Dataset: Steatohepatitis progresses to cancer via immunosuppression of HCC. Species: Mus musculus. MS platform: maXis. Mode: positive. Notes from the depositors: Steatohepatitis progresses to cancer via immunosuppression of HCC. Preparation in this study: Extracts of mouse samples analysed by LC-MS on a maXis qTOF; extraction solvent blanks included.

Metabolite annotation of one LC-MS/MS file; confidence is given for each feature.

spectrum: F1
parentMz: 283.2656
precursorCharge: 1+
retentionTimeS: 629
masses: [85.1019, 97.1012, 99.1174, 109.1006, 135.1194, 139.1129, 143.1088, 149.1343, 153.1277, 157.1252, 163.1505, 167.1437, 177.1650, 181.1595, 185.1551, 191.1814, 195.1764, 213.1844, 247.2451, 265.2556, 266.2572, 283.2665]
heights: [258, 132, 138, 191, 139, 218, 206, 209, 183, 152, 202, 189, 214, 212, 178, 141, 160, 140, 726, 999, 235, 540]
annotation: ["C6H13+ (C12H22O2 lost)", "C7H13+ (C11H22O2 lost)", "C7H15+ (C11H20O2 lost)", "C8H13+ (C10H22O2 lost)", "C10H15+ (C8H20O2 lost)", "C9H15O+ (C9H20O lost)", "C8H15O2+ (C10H20 lost)", "C11H17+ (C7H18O2 lost)", "C10H17O+ (C8H18O lost)", null, null, "C11H19O+ (C7H16O lost)", null, "C12H21O+ (C6H14O lost)", "C11H21O2+ (C7H14 lost)", null, "C13H23O+ (C5H12O lost)", "C13H25O2+ (C5H10 lost)", "C18H31+ (2 H2O lost)", "C18H33O+ (H2O lost)", null, "precursor"]
The ion is C18H35O2+. (p = 1.00)

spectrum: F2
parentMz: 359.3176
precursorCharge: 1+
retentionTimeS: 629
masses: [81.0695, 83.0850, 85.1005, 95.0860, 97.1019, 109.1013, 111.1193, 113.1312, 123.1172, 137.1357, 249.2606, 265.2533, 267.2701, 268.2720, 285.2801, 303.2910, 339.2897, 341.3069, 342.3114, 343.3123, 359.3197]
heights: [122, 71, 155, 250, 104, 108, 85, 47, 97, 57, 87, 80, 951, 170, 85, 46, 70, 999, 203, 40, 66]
annotation: ["C6H9+", "C6H11+", "C6H13+", "C7H11+", "C7H13+", "C8H13+", "C8H15+", "C8H17+", "C9H15+", null, "C18H33+ (C3H10O4 lost)", "C18H33O+ (C3H10O3 lost)", "C18H35O+ (C3H8O3 lost)", null, "C18H37O2+ (C3H6O2 lost)", "C18H39O3+ (C3H4O lost)", null, "C21H41O3+ (H2O lost)", null, null, "precursor"]
The ion is C21H43O4+. Class: Glycerolipids. (p = 1.00)

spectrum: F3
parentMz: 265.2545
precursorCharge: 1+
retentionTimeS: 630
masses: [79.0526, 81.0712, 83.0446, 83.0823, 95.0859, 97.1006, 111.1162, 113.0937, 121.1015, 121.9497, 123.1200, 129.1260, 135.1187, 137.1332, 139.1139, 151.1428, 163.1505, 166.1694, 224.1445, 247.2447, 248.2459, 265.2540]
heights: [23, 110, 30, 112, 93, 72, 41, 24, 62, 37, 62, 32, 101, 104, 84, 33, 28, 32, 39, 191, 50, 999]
annotation: [null, "C6H9+ (C12H24O lost)", null, null, "C7H11+ (C11H22O lost)", "C7H13+ (C11H20O lost)", "C8H15+ (C10H18O lost)", null, "C9H13+ (C9H20O lost)", null, null, null, "C10H15+ (C8H18O lost)", "C10H17+ (C8H16O lost)", "C9H15O+ (C9H18 lost)", null, "C12H19+ (C6H14O lost)", null, null, "C18H31+ (H2O lost)", null, "precursor"]
The ion is C18H33O+. (p = 0.99)

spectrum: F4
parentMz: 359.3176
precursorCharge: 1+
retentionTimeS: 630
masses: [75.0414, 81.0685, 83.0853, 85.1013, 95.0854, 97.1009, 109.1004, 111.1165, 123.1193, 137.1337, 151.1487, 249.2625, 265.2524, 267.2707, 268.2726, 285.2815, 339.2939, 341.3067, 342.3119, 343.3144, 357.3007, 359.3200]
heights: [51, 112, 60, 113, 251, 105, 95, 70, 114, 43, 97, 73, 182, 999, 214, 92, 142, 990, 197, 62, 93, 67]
annotation: [null, "C6H9+", "C6H11+", "C6H13+", "C7H11+", "C7H13+", "C8H13+", "C8H15+", "C9H15+", "C10H17+", "C11H19+", null, "C18H33O+ (C3H10O3 lost)", "C18H35O+ (C3H8O3 lost)", null, "C18H37O2+ (C3H6O2 lost)", null, "C21H41O3+ (H2O lost)", null, null, null, "precursor"]
The ion is C21H43O4+. Class: Glycerolipids. (p = 1.00)

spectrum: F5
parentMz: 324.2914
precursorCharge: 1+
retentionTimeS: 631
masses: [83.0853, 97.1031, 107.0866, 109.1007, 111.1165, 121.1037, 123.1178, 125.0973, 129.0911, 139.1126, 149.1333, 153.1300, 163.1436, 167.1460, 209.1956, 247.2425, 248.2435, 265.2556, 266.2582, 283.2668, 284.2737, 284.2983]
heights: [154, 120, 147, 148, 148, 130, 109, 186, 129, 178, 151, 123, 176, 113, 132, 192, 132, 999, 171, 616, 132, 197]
annotation: ["C6H11+", "C7H13+", "C8H11+", "C8H13+", "C8H15+", "C9H13+", "C9H15+", "C8H13O+ (C12H25NO lost)", "C7H13O2+ (C13H25N lost)", "C9H15O+ (C11H23NO lost)", "C11H17+ (C9H21NO2 lost)", "C10H17O+ (C10H21NO lost)", null, null, null, "C18H31+ (C2H7NO2 lost)", null, "C18H33O+ (C2H5NO lost)", null, "C18H35O2+ (C2H3N lost)", null, null]
The ion is C20H38NO2+. (p = 0.96)

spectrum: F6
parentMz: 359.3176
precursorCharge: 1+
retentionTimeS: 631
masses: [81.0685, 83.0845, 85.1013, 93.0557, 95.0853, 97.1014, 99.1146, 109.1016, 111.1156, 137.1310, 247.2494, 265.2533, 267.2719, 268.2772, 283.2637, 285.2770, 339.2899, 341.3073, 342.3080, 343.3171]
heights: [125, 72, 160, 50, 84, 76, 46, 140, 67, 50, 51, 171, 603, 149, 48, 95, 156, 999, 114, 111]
annotation: ["C6H9+", "C6H11+", "C6H13+", "C3H9O3+", "C7H11+", "C7H13+", null, "C8H13+", "C8H15+", null, null, "C18H33O+ (C3H10O3 lost)", "C18H35O+ (C3H8O3 lost)", null, "C18H35O2+ (C3H8O2 lost)", "C18H37O2+ (C3H6O2 lost)", null, "C21H41O3+ (H2O lost)", null, null]
The ion is C21H43O4+. Class: Glycerolipids. (p = 1.00)

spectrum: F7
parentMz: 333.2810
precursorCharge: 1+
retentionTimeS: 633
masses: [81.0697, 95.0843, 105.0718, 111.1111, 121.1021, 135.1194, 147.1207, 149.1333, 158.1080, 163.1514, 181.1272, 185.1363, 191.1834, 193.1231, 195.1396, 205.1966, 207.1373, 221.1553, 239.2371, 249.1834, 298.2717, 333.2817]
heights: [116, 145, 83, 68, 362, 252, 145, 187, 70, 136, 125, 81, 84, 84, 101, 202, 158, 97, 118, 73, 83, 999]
annotation: ["C6H9+", "C7H11+", "C8H9+", null, "C9H13+", "C10H15+ (C12H22O2 lost)", null, "C11H17+ (C11H20O2 lost)", null, null, null, null, null, "C12H17O2+ (C10H20 lost)", "C12H19O2+ (C10H18 lost)", "C15H25+ (C7H12O2 lost)", "C13H19O2+ (C9H18 lost)", "C14H21O2+ (C8H16 lost)", "C16H31O+ (C6H6O lost)", "C16H25O2+ (C6H12 lost)", null, "precursor"]
The ion is C22H37O2+. (p = 0.96)

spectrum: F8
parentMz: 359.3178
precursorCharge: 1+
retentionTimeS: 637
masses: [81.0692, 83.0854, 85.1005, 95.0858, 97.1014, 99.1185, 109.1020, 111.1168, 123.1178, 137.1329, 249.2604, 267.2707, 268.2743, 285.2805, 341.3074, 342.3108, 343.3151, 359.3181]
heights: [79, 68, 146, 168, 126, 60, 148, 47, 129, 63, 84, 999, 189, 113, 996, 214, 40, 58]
annotation: ["C6H9+", "C6H11+", "C6H13+", "C7H11+", "C7H13+", "C7H15+", "C8H13+", "C8H15+", "C9H15+", "C10H17+", "C18H33+ (C3H10O4 lost)", "C18H35O+ (C3H8O3 lost)", null, "C18H37O2+ (C3H6O2 lost)", "C21H41O3+ (H2O lost)", null, null, "precursor"]
Level 3: C21H42O4 | [M+H]+ | MG 18:0 or isomer. Belongs to monoacylglycerol.

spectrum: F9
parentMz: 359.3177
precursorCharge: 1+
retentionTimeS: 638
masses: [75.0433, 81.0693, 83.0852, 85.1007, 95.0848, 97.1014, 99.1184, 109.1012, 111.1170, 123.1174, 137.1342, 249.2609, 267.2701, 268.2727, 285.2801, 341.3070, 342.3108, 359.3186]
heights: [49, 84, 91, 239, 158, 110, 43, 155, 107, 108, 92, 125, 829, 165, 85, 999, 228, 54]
annotation: ["C3H7O2+", "C6H9+", "C6H11+", "C6H13+", "C7H11+", "C7H13+", "C7H15+", "C8H13+", "C8H15+", "C9H15+", "C10H17+", "C18H33+ (C3H10O4 lost)", "C18H35O+ (C3H8O3 lost)", null, "C18H37O2+ (C3H6O2 lost)", "C21H41O3+ (H2O lost)", null, "precursor"]
Level 3: C21H42O4 | [M+H]+ | MG 18:0 or isomer.

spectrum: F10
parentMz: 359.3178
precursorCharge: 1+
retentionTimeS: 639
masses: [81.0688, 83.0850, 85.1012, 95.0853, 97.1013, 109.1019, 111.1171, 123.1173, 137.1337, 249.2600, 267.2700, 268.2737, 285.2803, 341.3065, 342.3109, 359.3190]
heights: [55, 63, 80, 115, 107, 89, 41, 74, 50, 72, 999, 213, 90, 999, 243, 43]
annotation: ["C6H9+", "C6H11+", "C6H13+", "C7H11+", "C7H13+", "C8H13+", "C8H15+", "C9H15+", "C10H17+", "C18H33+ (C3H10O4 lost)", "C18H35O+ (C3H8O3 lost)", null, "C18H37O2+ (C3H6O2 lost)", "C21H41O3+ (H2O lost)", null, "precursor"]
The ion is C21H43O4+. Class: Glycerolipids. (p = 1.00)

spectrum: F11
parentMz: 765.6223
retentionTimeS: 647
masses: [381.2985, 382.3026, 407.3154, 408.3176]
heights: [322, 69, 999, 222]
No confident match or formula.

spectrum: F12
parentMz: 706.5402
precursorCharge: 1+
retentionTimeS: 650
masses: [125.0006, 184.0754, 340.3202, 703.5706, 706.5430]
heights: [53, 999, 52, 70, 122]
annotation: ["C2H6O4P+", null, "C21H42NO2+", null, "precursor"]
PC 30:0, C38H76NO8P, [M+H]+; phosphatidylcholine by its class-specific fragments.

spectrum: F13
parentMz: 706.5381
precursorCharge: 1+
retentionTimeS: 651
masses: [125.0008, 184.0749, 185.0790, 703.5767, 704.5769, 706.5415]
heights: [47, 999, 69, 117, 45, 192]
annotation: ["C2H6O4P+", null, null, null, null, "precursor"]
Level 3: PC 30:0 | C38H76NO8P | [M+H]+.

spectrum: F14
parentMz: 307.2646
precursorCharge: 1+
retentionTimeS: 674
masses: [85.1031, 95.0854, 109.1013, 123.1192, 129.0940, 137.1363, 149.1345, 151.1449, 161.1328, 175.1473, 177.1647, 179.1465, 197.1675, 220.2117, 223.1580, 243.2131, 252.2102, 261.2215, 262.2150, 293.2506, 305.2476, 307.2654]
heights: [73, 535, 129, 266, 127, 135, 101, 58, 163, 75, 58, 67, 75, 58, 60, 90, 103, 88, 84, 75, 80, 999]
annotation: ["C6H13+", "C7H11+", "C8H13+ (C12H22O2 lost)", "C9H15+ (C11H20O2 lost)", null, null, "C11H17+ (C9H18O2 lost)", null, "C12H17+ (C8H18O2 lost)", "C13H19+ (C7H16O2 lost)", "C13H21+ (C7H14O2 lost)", null, null, null, null, "C18H27+ (C2H8O2 lost)", null, "C18H29O+ (C2H6O lost)", null, "C19H33O2+ (CH2 lost)", null, "precursor"]
The ion is C20H35O2+. (p = 1.00)

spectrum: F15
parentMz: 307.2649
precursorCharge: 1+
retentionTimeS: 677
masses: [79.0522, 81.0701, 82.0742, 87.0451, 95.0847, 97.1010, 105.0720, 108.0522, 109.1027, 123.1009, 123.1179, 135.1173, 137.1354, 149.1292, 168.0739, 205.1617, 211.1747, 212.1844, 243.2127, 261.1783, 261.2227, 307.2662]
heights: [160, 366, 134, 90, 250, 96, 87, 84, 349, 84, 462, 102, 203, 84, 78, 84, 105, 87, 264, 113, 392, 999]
annotation: [null, "C6H9+", null, "C4H7O2+", "C7H11+", "C7H13+", "C8H9+", null, "C8H13+ (C12H22O2 lost)", null, "C9H15+ (C11H20O2 lost)", "C10H15+ (C10H20O2 lost)", null, null, null, "C14H21O+ (C6H14O lost)", null, null, "C18H27+ (C2H8O2 lost)", null, "C18H29O+ (C2H6O lost)", "precursor"]
The ion is C20H35O2+. Class: Fatty Acyls. (p = 0.99)

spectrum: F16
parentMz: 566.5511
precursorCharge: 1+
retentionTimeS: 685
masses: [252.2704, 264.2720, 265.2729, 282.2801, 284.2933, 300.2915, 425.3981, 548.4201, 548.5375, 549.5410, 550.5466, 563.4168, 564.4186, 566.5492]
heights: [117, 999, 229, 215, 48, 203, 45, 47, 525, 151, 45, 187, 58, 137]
annotation: ["C17H34N+", "C18H34N+", null, "C18H36NO+", "C18H38NO+", "C18H38NO2+", "C27H53O3+ (C9H19N lost)", null, "C36H70NO2+ (H2O lost)", null, null, null, null, "precursor"]
ceramide; Cer 18:1;O2/18:0; C36H71NO3; [M+H]+. Double-bond positions are not determined.

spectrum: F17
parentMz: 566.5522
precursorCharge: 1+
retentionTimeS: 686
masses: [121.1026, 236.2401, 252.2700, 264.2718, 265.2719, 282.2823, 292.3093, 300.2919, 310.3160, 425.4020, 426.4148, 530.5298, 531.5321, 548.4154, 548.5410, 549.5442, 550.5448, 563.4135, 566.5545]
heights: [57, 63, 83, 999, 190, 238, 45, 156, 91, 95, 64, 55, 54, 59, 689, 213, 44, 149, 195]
annotation: ["C9H13+", "C16H30N+", "C17H34N+", "C18H34N+", null, "C18H36NO+", null, "C18H38NO2+", null, "C27H53O3+ (C9H19N lost)", null, "C36H68NO+ (2 H2O lost)", null, null, "C36H70NO2+ (H2O lost)", null, null, null, "precursor"]
Level 3: Cer 18:1;O2/18:0 | C36H71NO3 | [M+H]+.

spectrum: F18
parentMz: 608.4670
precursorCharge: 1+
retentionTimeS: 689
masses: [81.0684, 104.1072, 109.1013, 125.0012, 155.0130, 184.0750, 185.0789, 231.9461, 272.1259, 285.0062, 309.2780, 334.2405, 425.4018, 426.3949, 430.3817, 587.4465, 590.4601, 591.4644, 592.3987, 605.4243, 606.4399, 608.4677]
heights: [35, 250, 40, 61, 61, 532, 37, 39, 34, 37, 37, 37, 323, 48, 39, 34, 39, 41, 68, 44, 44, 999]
annotation: ["C6H9+", "C5H14NO+", "C8H13+", "C2H6O4P+", null, null, null, null, "C9H23NO6P+", null, "C20H37O2+", "C20H32NO3+", "C27H53O3+ (C5H14NO4P lost)", "C26H52NO3+ (C6H15O4P lost)", null, null, "C32H65NO6P+ (H2O lost)", null, null, null, null, "precursor"]
Level 3: LPC 24:0 | C32H66NO7P | [M+H]+.

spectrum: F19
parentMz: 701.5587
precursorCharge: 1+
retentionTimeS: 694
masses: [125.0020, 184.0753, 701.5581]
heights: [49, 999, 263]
annotation: ["C2H6O4P+", null, "precursor"]
Lipid: SM 34:2;O2 (C39H77N2O6P, [M+H]+).

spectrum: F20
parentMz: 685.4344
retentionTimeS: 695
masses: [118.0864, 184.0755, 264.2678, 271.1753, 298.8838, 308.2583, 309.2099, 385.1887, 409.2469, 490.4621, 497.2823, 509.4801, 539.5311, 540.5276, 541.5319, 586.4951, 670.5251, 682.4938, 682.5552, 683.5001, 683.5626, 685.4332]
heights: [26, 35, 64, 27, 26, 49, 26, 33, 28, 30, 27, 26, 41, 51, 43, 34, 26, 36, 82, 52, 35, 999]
Unknown.

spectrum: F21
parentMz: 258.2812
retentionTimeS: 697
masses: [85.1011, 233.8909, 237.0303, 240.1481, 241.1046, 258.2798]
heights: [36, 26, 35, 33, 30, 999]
No confident match or formula.

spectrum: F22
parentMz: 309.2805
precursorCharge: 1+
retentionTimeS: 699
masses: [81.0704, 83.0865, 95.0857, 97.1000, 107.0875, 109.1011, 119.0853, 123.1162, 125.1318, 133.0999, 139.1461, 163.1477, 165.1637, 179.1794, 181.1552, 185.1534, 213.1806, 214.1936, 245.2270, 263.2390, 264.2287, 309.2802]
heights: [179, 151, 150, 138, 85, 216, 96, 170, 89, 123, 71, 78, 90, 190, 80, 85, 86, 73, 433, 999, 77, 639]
annotation: ["C6H9+", "C6H11+", "C7H11+", "C7H13+", "C8H11+", "C8H13+", "C9H11+ (C11H26O2 lost)", "C9H15+ (C11H22O2 lost)", "C9H17+ (C11H20O2 lost)", null, null, "C12H19+ (C8H18O2 lost)", "C12H21+ (C8H16O2 lost)", "C13H23+ (C7H14O2 lost)", null, "C11H21O2+ (C9H16 lost)", null, null, "C18H29+ (C2H8O2 lost)", "C18H31O+ (C2H6O lost)", null, "precursor"]
Tentative: FA 18:2 ethyl ester (C20H36O2, [M+H]+).

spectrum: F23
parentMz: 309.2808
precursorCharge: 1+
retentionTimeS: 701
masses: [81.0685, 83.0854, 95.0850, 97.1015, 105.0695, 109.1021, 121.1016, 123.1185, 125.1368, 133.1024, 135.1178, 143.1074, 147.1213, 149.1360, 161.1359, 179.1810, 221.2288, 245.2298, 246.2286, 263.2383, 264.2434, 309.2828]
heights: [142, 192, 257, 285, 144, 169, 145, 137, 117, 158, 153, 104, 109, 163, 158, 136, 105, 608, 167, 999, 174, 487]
annotation: ["C6H9+", "C6H11+", "C7H11+", "C7H13+", "C8H9+", "C8H13+", "C9H13+ (C11H24O2 lost)", "C9H15+ (C11H22O2 lost)", null, "C10H13+ (C10H24O2 lost)", "C10H15+ (C10H22O2 lost)", "C8H15O2+ (C12H22 lost)", null, null, null, "C13H23+ (C7H14O2 lost)", "C16H29+ (C4H8O2 lost)", "C18H29+ (C2H8O2 lost)", null, "C18H31O+ (C2H6O lost)", null, "precursor"]
Likely formula C20H36O2 ([M+H]+, ion C20H37O2+). Class: Fatty Acyls. (p = 0.96)

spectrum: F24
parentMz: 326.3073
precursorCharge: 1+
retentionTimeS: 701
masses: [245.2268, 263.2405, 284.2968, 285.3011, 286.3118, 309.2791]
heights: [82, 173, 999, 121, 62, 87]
annotation: ["C18H29+ (C2H11NO2 lost)", "C18H31O+ (C2H9NO lost)", "C18H38NO+ (C2H2O lost)", null, null, "C20H37O2+ (NH3 lost)"]
The ion is C20H40NO2+. (p = 1.00)

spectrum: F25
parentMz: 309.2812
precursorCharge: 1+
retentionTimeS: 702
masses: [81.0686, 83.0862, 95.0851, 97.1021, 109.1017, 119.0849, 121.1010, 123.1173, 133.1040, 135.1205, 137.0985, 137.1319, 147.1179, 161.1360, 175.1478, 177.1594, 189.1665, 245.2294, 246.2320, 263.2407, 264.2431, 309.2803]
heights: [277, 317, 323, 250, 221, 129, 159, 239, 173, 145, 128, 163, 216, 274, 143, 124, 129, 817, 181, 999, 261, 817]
annotation: ["C6H9+", "C6H11+", "C7H11+", "C7H13+", "C8H13+", "C9H11+ (C11H26O2 lost)", "C9H13+ (C11H24O2 lost)", "C9H15+ (C11H22O2 lost)", null, null, "C9H13O+ (C11H24O lost)", "C10H17+ (C10H20O2 lost)", "C11H15+ (C9H22O2 lost)", null, null, null, null, "C18H29+ (C2H8O2 lost)", null, "C18H31O+ (C2H6O lost)", null, "precursor"]
Likely formula C20H36O2 ([M+H]+, ion C20H37O2+). Class: Fatty Acyls. (p = 0.96)
